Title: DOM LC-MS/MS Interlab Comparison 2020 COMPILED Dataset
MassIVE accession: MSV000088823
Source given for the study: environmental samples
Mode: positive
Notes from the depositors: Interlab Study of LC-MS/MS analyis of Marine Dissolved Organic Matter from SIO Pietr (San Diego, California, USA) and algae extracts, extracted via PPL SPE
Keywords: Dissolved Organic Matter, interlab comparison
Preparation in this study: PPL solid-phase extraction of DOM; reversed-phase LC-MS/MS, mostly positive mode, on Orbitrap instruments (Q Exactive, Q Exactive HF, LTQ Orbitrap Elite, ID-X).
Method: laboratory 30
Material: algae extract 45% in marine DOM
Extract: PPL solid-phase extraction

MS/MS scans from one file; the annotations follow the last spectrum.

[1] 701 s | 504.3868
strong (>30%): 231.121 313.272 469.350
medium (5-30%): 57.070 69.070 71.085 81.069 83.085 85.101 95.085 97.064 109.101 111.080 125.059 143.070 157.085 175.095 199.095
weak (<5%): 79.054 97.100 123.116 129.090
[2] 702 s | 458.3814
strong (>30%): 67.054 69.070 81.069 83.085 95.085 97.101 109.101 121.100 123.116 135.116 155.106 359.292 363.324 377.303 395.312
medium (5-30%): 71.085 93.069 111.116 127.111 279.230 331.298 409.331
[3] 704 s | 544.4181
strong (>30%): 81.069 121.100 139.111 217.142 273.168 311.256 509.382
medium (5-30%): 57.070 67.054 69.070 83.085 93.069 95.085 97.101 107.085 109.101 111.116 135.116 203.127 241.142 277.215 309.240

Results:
1 (504.3868): C27H54NO7+; most likely C27H50O7 as [M+NH4]+. No structure assigned. Estimated probability 1.00.
Peak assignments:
57.070: C4H9+
69.070: C5H9+
71.085: C5H11+
79.054: C6H7+
81.069: C6H9+
83.085: C6H11+
85.101: C6H13+
95.085: C7H11+
97.064: C6H9O+
109.101: C8H13+
111.080: C7H11O+
125.059: C7H9O2+
143.070: C7H11O3+
157.085: C8H13O3+
175.095: C8H15O4+
199.095: C10H15O4+
231.121: C11H19O5+
313.272: C19H37O3+
469.350: C27H49O6+ (H2O + NH3 lost)
2 (458.3814): The ion is C26H52NO5+.
Peak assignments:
67.054: C5H7+
69.070: C5H9+
71.085: C5H11+
81.069: C6H9+
83.085: C6H11+
93.069: C7H9+
95.085: C7H11+
97.101: C7H13+
109.101: C8H13+
111.116: C8H15+
121.100: C9H13+
123.116: C9H15+
127.111: C8H15O+
135.116: C10H15+
155.106: C9H15O2+
331.298: C23H39O+
359.292: C24H39O2+ (C2H13NO3 lost)
363.324: C24H43O2+ (C2H9NO3 lost)
377.303: C24H41O3+ (C2H11NO2 lost)
3 (544.4181): The ion is C30H58NO7+. Estimated probability 1.00.
Peak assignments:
57.070: C4H9+
67.054: C5H7+
69.070: C5H9+
81.069: C6H9+
83.085: C6H11+
93.069: C7H9+
95.085: C7H11+
97.101: C7H13+
107.085: C8H11+
109.101: C8H13+
111.116: C8H15+
121.100: C9H13+
135.116: C10H15+
139.111: C9H15O+
203.127: C10H19O4+
217.142: C11H21O4+
241.142: C13H21O4+
273.168: C14H25O5+
277.215: C18H29O2+
309.240: C19H33O3+
311.256: C19H35O3+
509.382: C30H53O6+ (H2O + NH3 lost)
